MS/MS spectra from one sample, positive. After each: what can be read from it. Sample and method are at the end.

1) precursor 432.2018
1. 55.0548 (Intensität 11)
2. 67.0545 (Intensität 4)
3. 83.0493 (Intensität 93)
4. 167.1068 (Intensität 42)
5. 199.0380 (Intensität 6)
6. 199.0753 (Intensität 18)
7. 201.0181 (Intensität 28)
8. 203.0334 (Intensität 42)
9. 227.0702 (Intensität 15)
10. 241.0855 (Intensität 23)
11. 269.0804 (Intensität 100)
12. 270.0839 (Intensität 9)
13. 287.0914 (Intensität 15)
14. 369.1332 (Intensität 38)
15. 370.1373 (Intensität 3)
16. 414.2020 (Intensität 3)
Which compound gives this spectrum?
Ion C23H30NO7+, likely [M+NH4]+ of C23H26O7; structure open. Class: Coumarins and derivatives. Estimated probability 1.00. RT = 7.9 min.
Ranked candidates for C23H26O7 [M+NH4]+: CC=C(C)C(=O)OC(COc1c2occc2cc2ccc(=O)oc12)C(C)(C)OCC (in silico): 17%; none of these: 83%
Peak formulas, by exact mass: m/z 369.1332 C21H21O6+; m/z 287.0914 C16H15O5+; m/z 269.0804 C16H13O4+; m/z 241.0855 C15H13O3+; m/z 227.0702 C14H11O3+; m/z 203.0334 C11H7O4+; m/z 199.0753 C13H11O2+; m/z 199.0380 C12H7O3+; m/z 167.1068 C10H15O2+; m/z 83.0493 C5H7O+; m/z 55.0548 C4H7+

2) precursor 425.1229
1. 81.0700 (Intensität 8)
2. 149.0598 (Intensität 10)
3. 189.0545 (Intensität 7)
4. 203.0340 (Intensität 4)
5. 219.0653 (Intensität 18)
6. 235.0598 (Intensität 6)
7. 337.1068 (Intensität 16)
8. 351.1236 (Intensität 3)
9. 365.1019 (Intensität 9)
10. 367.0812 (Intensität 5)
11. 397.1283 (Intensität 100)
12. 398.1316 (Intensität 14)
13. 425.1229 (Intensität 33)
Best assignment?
C23H22O9, seen as [M+H-H2O]+. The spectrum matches Villol, C=C(C)C1Cc2c(cc(O)c3c2OC2C(O)Oc4cc(OC)c(OC)cc4C2(O)C3=O)O1 (MSI level 2). A positional isomer or stereoisomer could give the same spectrum. (Phenylpropanoids and polyketides / Isoflavonoids). RT = 7.9 min.
Peak formulas, by exact mass: m/z 425.1229 C23H21O8+ precursor; m/z 397.1283 C22H21O7+; m/z 367.0812 C20H15O7+; m/z 365.1019 C21H17O6+; m/z 351.1236 C21H19O5+; m/z 337.1068 C20H17O5+; m/z 235.0598 C12H11O5+; m/z 219.0653 C12H11O4+; m/z 203.0340 C11H7O4+; m/z 189.0545 C11H9O3+; m/z 149.0598 C9H9O2+; m/z 81.0700 C6H9+

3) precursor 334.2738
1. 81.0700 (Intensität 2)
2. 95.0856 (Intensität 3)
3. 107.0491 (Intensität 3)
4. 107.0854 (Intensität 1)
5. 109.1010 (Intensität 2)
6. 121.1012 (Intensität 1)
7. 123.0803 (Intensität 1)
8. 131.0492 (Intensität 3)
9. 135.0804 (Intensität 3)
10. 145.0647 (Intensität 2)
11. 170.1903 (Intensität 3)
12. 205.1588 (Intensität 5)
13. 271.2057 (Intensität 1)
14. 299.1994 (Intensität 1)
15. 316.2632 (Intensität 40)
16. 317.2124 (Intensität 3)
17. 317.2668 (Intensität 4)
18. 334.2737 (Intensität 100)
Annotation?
The ion is C21H36NO2+. Estimated probability 0.99. RT = 7.9 min.
Peak formulas, by exact mass: m/z 334.2737 C21H36NO2+ precursor; m/z 316.2632 C21H34NO+; m/z 205.1588 C14H21O+; m/z 170.1903 C11H24N+; m/z 145.0647 C10H9O+; m/z 135.0804 C9H11O+; m/z 131.0492 C9H7O+; m/z 109.1010 C8H13+; m/z 107.0491 C7H7O+; m/z 95.0856 C7H11+; m/z 81.0700 C6H9+

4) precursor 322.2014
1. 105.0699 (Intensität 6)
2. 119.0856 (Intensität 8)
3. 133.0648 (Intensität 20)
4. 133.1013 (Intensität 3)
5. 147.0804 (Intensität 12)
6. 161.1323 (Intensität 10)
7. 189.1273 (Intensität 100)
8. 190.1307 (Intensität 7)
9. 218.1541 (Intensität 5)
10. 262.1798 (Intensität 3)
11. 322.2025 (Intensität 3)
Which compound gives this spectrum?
The ion is C18H28NO4+. Estimated probability 0.99. RT = 7.9 min.
Peak formulas, by exact mass: m/z 322.2025 C18H28NO4+ precursor; m/z 218.1541 C14H20NO+; m/z 189.1273 C13H17O+; m/z 161.1323 C12H17+; m/z 147.0804 C10H11O+; m/z 133.0648 C9H9O+; m/z 119.0856 C9H11+; m/z 105.0699 C8H9+

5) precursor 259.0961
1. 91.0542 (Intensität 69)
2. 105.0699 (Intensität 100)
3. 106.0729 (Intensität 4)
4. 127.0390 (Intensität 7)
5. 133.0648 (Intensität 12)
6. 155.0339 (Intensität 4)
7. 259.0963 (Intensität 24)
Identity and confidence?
C15H14O4, [M+H]+: 2',4',6'-Trihydroxydihydrochalcone or an isomer (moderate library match). C(=O)(CCc1ccccc1)c1c(O)cc(O)cc1O. RT = 7.9 min.
Peak formulas, by exact mass: m/z 259.0963 C15H15O4+ precursor; m/z 155.0339 C7H7O4+; m/z 133.0648 C9H9O+; m/z 127.0390 C6H7O3+; m/z 105.0699 C8H9+; m/z 91.0542 C7H7+

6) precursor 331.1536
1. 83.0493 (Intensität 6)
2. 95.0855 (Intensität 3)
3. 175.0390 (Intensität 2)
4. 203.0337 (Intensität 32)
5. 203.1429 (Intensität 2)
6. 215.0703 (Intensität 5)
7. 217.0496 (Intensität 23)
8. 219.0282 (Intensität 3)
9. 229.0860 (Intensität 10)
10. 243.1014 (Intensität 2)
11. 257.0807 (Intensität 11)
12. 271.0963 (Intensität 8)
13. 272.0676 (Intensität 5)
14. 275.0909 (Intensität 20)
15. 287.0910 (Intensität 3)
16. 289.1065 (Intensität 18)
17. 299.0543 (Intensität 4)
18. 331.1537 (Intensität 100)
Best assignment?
Ion C19H23O5+, likely [M+H]+ of C19H22O5; structure open. Class: Coumarins and derivatives. Estimated probability 0.97. RT = 7.9 min.
Peak formulas, by exact mass: m/z 331.1537 C19H23O5+ precursor; m/z 289.1065 C16H17O5+; m/z 287.0910 C16H15O5+; m/z 275.0909 C15H15O5+; m/z 271.0963 C16H15O4+; m/z 257.0807 C15H13O4+; m/z 243.1014 C15H15O3+; m/z 229.0860 C14H13O3+; m/z 219.0282 C11H7O5+; m/z 217.0496 C12H9O4+; m/z 215.0703 C13H11O3+; m/z 203.1429 C14H19O+; m/z 203.0337 C11H7O4+; m/z 175.0390 C10H7O3+; m/z 95.0855 C7H11+; m/z 83.0493 C5H7O+

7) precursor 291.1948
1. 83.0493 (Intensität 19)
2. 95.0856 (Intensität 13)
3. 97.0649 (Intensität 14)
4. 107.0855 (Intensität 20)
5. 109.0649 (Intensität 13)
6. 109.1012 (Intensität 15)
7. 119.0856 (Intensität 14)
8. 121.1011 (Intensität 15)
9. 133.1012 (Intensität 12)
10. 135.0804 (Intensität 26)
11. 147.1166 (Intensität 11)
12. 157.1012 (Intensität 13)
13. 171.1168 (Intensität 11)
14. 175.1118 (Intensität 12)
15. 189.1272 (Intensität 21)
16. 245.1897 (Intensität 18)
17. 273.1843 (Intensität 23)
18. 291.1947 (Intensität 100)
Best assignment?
The ion is C18H27O3+. Estimated probability 0.99. RT = 7.9 min.
Peak formulas, by exact mass: m/z 291.1947 C18H27O3+ precursor; m/z 273.1843 C18H25O2+; m/z 245.1897 C17H25O+; m/z 189.1272 C13H17O+; m/z 175.1118 C12H15O+; m/z 171.1168 C13H15+; m/z 157.1012 C12H13+; m/z 147.1166 C11H15+; m/z 135.0804 C9H11O+; m/z 133.1012 C10H13+; m/z 121.1011 C9H13+; m/z 119.0856 C9H11+; m/z 109.1012 C8H13+; m/z 109.0649 C7H9O+; m/z 107.0855 C8H11+; m/z 97.0649 C6H9O+; m/z 95.0856 C7H11+; m/z 83.0493 C5H7O+

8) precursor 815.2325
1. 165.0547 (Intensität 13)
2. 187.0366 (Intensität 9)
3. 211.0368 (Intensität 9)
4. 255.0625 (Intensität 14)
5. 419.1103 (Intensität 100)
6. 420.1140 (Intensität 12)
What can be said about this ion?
The ion is C44H40NaO14+. Class: Azaphilones. Estimated probability 1.00. RT = 8.0 min.
Peak formulas, by exact mass: m/z 255.0625 C13H12NaO4+; m/z 211.0368 C11H8NaO3+; m/z 187.0366 C9H8NaO3+; m/z 165.0547 C9H9O3+

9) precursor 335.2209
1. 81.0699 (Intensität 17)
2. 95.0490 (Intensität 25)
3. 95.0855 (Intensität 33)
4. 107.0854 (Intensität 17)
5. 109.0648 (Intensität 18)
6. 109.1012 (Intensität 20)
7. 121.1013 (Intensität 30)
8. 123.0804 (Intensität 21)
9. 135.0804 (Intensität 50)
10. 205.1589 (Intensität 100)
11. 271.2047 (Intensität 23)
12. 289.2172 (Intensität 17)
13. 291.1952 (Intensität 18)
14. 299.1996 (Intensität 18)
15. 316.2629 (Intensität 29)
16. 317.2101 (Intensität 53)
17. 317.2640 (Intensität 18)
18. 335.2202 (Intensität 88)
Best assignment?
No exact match. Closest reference: sepi-11-acetoxy-2-oxo-neocleroda-313E dien-15-oicacid, CC(=O)OC(CC(C)=CC(=O)O)C1(C)C(C)CCC2(C)C(C)=CC(=O)CC21 ([M+H]+ 377.2323), shifted by -42.0106 (-C2H2O). Formula C20H30O4, [M+H]+. Treat the relationship as a lead only. RT = 8.0 min.
Peak formulas, by exact mass: m/z 335.2202 C20H31O4+ precursor; m/z 317.2101 C20H29O3+; m/z 299.1996 C20H27O2+; m/z 205.1589 C14H21O+; m/z 135.0804 C9H11O+; m/z 123.0804 C8H11O+; m/z 121.1013 C9H13+; m/z 109.1012 C8H13+; m/z 109.0648 C7H9O+; m/z 107.0854 C8H11+; m/z 95.0855 C7H11+; m/z 95.0490 C6H7O+; m/z 81.0699 C6H9+

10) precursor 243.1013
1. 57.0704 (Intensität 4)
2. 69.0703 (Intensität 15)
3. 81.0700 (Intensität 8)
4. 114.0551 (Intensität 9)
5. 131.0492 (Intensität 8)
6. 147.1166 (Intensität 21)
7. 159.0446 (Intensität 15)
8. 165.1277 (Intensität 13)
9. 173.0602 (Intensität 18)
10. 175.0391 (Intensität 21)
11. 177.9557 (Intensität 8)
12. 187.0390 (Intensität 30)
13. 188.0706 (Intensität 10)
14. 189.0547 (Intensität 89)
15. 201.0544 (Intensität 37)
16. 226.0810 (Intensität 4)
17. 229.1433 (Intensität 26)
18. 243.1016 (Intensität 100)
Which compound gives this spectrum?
The ion is C15H15O3+. Class: Coumarins and derivatives. Estimated probability 1.00. RT = 8.0 min.
Peak formulas, by exact mass: m/z 243.1016 C15H15O3+ precursor; m/z 201.0544 C12H9O3+; m/z 189.0547 C11H9O3+; m/z 187.0390 C11H7O3+; m/z 175.0391 C10H7O3+; m/z 173.0602 C11H9O2+; m/z 159.0446 C10H7O2+; m/z 131.0492 C9H7O+; m/z 81.0700 C6H9+; m/z 69.0703 C5H9+; m/z 57.0704 C4H9+

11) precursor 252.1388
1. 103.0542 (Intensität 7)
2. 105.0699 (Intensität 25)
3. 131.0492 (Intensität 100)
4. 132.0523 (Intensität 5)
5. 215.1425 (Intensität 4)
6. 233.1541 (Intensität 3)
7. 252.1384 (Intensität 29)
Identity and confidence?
The ion is C17H18NO+. Class: Cinnamic acids and derivatives. Estimated probability 1.00. RT = 8.0 min.
Peak formulas, by exact mass: m/z 252.1384 C17H18NO+ precursor; m/z 131.0492 C9H7O+; m/z 105.0699 C8H9+; m/z 103.0542 C8H7+

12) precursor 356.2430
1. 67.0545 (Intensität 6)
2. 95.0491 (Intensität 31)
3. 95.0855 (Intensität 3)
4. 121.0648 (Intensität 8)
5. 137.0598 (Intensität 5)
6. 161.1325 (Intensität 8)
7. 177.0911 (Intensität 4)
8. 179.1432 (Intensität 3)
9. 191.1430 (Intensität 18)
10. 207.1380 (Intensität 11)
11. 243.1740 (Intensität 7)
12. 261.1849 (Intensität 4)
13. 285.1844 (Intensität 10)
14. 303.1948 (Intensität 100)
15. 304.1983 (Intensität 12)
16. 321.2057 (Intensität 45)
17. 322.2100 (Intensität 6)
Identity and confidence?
Ion C19H34NO5+, likely [M+NH4]+ of C19H30O5; structure open. Estimated probability 0.98. RT = 8.0 min.
Peak formulas, by exact mass: m/z 321.2057 C19H29O4+; m/z 303.1948 C19H27O3+; m/z 285.1844 C19H25O2+; m/z 261.1849 C17H25O2+; m/z 243.1740 C17H23O+; m/z 207.1380 C13H19O2+; m/z 191.1430 C13H19O+; m/z 177.0911 C11H13O2+; m/z 161.1325 C12H17+; m/z 137.0598 C8H9O2+; m/z 121.0648 C8H9O+; m/z 95.0491 C6H7O+; m/z 67.0545 C5H7+

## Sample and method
Instrument: Q-Exactive plus
Sample metadata: method: MS1 resolution 17K, TOP8; material: NIH standard mixture; dose: concentration level 1; run type: standard
Data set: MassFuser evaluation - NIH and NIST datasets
